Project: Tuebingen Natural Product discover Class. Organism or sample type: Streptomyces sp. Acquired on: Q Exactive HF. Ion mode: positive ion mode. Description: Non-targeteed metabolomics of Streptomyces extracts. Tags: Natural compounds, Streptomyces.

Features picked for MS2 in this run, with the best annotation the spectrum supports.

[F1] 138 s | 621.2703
107.049 22 C7H7O+
120.081 69 C8H10N+
136.076 100 C8H10NO+
205.097 14 C11H13N2O2+
238.123 10 C16H16NO+
283.143 27
303.331 6
311.139 78 C18H19N2O3+
356.068 13
437.478 5
Ion formula C36H37N4O6+; adduct and structure open. Likely class: Carboxylic acids and derivatives. (p = 0.99)

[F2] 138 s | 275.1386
56.050 4 C3H6N+
82.066 100 C5H8N+
84.081 4
100.076 13 C5H10NO+
120.081 29 C8H10N+
158.096 3
201.138 3
229.133 66 C14H17N2O+
257.128 9 C15H17N2O2+
275.140 4 precursor
Ion C15H19N2O3+, likely [M+H]+ of C15H18N2O3; structure open. Likely class: Carboxylic acids and derivatives. (p = 0.97)

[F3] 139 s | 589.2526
67.959 5
221.742 10
255.783 5
306.121 100 C16H17N3NaO2+
Ion formula C32H34N6NaO4+; adduct and structure open. Another ion of the same compound would help confirm this. (p = 0.98)

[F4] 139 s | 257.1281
55.055 2
81.070 2
82.066 100 C5H8N+
84.081 3
102.092 3
120.081 20 C8H10N+
158.096 3
166.074 5
229.133 24 C14H17N2O+
240.039 4
257.129 7 precursor
Ion formula C15H17N2O2+; adduct and structure open. Likely class: Carboxylic acids and derivatives. (p = 1.00)

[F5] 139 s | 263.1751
60.045 2
69.070 5 C5H9+
72.045 14 C3H6NO+
86.097 100 C5H12N+
91.055 36 C7H7+
103.123 3
120.081 4
128.107 67 C7H14NO+
136.075 3
145.133 98 C7H17N2O+
172.030 2
204.138 29 C13H18NO+
221.165 36 C13H21N2O+
263.175 20 precursor
Ion formula C15H23N2O2+; adduct and structure open. Likely class: Benzene and substituted derivatives. (p = 1.00)

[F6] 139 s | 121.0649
53.039 9 C4H5+
55.019 2
65.039 2
79.055 9 C6H7+
91.055 41 C7H7+
93.053 12
93.070 57 C7H9+
95.049 20 C6H7O+
103.054 53 C8H7+
105.045 6
105.070 19
115.970 4
119.086 4
121.065 100 precursor
Ion formula C8H9O+; adduct and structure open. Likely class: Benzene and substituted derivatives. (p = 1.00)

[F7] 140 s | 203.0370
95.086 4 C7H11+
105.037 5 C4H9OS+
105.070 2 C8H9+
107.049 3 C7H7O+
115.021 5 C5H7OS+
119.086 3
129.037 37 C6H9OS+
144.044 3
147.117 6
155.034 19 C7H7O4+
157.032 21 C7H9O2S+
160.075 3
188.014 15 C7H8O4S+•
203.037 100 precursor
Best formula C8H10O4S as [M+H]+; not identified further.

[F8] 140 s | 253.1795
69.070 12 C5H9+
83.050 31 C5H7O+
119.086 53 C9H11+
133.101 100 C10H13+
135.080 38 C9H11O+
141.054 18 C7H9O3+
147.080 36
175.124 36
175.148 18 C13H19+
193.133 32
197.117 20 C11H17O3+
217.158 25 C15H21O+
218.151 32
235.143 14
Ion C15H25O3+, likely [M+H]+ of C15H24O3; structure open. (p = 0.93)

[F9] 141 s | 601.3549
84.081 79 C5H10N+
100.040 32 C4H6NO2+
102.092 42 C5H12NO+
112.039 6 C5H6NO2+
138.091 9 C8H12NO+
154.086 16 C8H12NO2+
165.102 20 C9H13N2O+
166.086 12 C9H12NO2+
183.113 23 C9H15N2O2+
184.096 7 C9H14NO3+
201.123 100 C9H17N2O3+
283.129 11 C13H19N2O5+
401.239 40 C18H33N4O6+
601.355 11 precursor
deferrioxamine E, C27H48N6O9, [M+H]+, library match (level 2). SMILES O=C1CCC(=O)N(O)CCCCCNC(=O)CCC(=O)N(O)CCCCCNC(=O)CCC(=O)N(O)CCCCCN1. (Phenylpropanoids and polyketides > Macrolactams)

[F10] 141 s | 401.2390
84.081 100 C5H10N+
85.089 7
100.040 36 C4H6NO2+
102.092 56 C5H12NO+
112.039 8 C5H6NO2+
137.107 10 C8H13N2+
138.091 13 C8H12NO+
154.086 15 C8H12NO2+
165.102 17 C9H13N2O+
166.086 7 C9H12NO2+
183.113 16 C9H15N2O2+
201.123 85 C9H17N2O3+
283.129 6 C13H19N2O5+
401.236 11 precursor
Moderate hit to Bisucaberin, O=C1CCC(=O)N(O)CCCCCNC(=O)CCC(=O)N(O)CCCCCN1; C18H32N4O6 as [M+H]+. The formula is firmer than the structure. (Phenylpropanoids and polyketides / Macrolactams) Possibly an in-source product of F9.

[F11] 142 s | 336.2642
57.070 7 C4H9+
70.066 9 C4H8N+
74.097 76 C4H12N+
86.097 63 C5H12N+
91.055 24 C7H7+
102.091 7 C5H12NO+
128.107 53 C7H14NO+
145.133 87 C7H17N2O+
201.123 10
204.138 31 C13H18NO+
221.165 41 C13H21N2O+
221.211 9
245.164 5
263.175 100 C15H23N2O2+
Ion C19H34N3O2+; neutral C19H33N3O2, RDBE 5; structure open.

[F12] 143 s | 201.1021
83.061 2
84.081 6
95.061 13 C5H7N2+
100.040 8
102.092 3
107.050 3 C7H7O+
123.055 65 C6H7N2O+
132.081 8 C9H10N+
145.101 3 C11H13+
159.092 36 C10H11N2+
159.117 3
160.076 3 C10H10NO+
184.076 2
201.102 100 precursor
Ion C12H13N2O+, likely [M+H]+ of C12H12N2O; structure open. (p = 0.88)

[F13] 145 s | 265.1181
58.029 3
59.050 4
74.061 3
86.060 3
105.070 100 C8H9+
129.101 3
132.044 32 C8H6NO+
149.023 18 C8H5O3+
150.055 37 C8H8NO2+
187.086 5 C11H11N2O+
192.102 3
222.922 3
247.085 3
265.121 4 precursor
Ion formula C13H17N2O4+; adduct and structure open. (p = 0.95)

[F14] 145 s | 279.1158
84.045 4 C4H6NO+
91.055 14 C7H7+
94.065 3
120.081 4 C8H10N+
130.065 6 C9H8N+
139.086 3
147.091 3
160.079 9 C7H14NOS+
175.086 16 C10H11N2O+
178.122 15 C11H16NO+
186.091 9 C12H12NO+
195.149 3
203.118 16 C12H15N2O+
231.113 100 C13H15N2O2+
Ion C14H19N2O2S+, likely [M+H]+ of C14H18N2O2S; structure open. Likely class: Carboxylic acids and derivatives. (p = 0.97).
Possible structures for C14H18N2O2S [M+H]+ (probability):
  21% 3-benzyl-6-(2-methylsulfanylethyl)piperazine-2,5-dione, CSCCC1NC(=O)C(Cc2ccccc2)NC1=O (in silico)
  79% other

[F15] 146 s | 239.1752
95.086 19 C7H11+
109.101 8 C8H13+
123.117 10 C9H15+
128.107 6 C7H14NO+
147.117 8 C11H15+
152.071 10 C8H10NO2+
160.099 7 C10H12N2+•
165.139 22 C10H17N2+
180.102 34 C10H14NO2+
197.129 15 C10H17N2O2+
203.154 25 C13H19N2+
203.179 8
221.165 63 C13H21N2O+
239.175 100 precursor
Ion formula C13H23N2O2+; adduct and structure open. (p = 0.93)

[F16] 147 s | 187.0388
55.935 2
103.054 6 C8H7+
105.034 7 C7H5O+
131.049 6 C9H7O+
159.044 100 C10H7O2+
187.039 43 precursor
Ion formula C11H7O3+; adduct and structure open. (p = 0.98)

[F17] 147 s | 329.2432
57.071 10 C4H9+
60.045 15 C2H6NO+
69.071 12 C5H9+
74.097 18 C4H12N+
96.081 49 C6H10N+
114.091 100 C6H12NO+
197.165 12 C11H21N2O+
198.149 23 C11H20NO2+
209.165 13 C12H21N2O+
210.149 23 C12H20NO2+
215.175 39 C11H23N2O2+
227.175 30 C12H23N2O2+
293.222 49 C17H29N2O2+
311.233 23 C17H31N2O3+
Ion C17H33N2O4+, likely [M+H]+ of C17H32N2O4; structure open. (p = 0.86)

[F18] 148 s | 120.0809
65.039 16 C5H5+
91.054 10 C7H7+
92.050 81 C6H6N+
92.058 19
93.070 12 C7H9+
95.050 2
103.054 47 C8H7+
110.060 2
114.971 2
120.081 100 precursor
Ion formula C8H10N+; adduct and structure open. (p = 1.00)

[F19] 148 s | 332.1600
74.097 9 C4H12N+
86.097 8 C5H12N+
91.054 7 C7H7+
132.044 20 C8H6NO+
145.076 12 C9H9N2+
146.060 100 C9H8NO+
157.076 6 C10H9N2+
173.071 17 C10H9N2O+
201.066 7 C11H9N2O2+
241.132 8
268.144 7 C16H18N3O+
269.128 13 C16H17N2O2+
286.156 11 C16H20N3O2+
314.150 13 C17H20N3O3+
Ion C17H22N3O4+, likely [M+H]+ of C17H21N3O4; structure open. (p = 0.96).
Possible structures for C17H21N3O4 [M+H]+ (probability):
  6% CC(C)CC1NC(=O)C2CC3(O)c4ccccc4NC3ON2C1=O (in silico)
  5% CC(C)CC1NC(=O)C2(O)CC3(O)c4ccccc4NC3N2C1=O (in silico)
  89% other

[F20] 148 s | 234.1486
81.070 7 C6H9+
91.054 4 C7H7+
107.049 4
119.049 5 C8H7O+
121.064 3
133.065 7 C9H9O+
157.101 5 C12H13+
174.128 13 C12H16N+
175.111 100 C12H15O+
192.138 53 C12H18NO+
202.086 3
234.148 23 precursor
Ion formula C14H20NO2+; adduct and structure open. (p = 1.00)
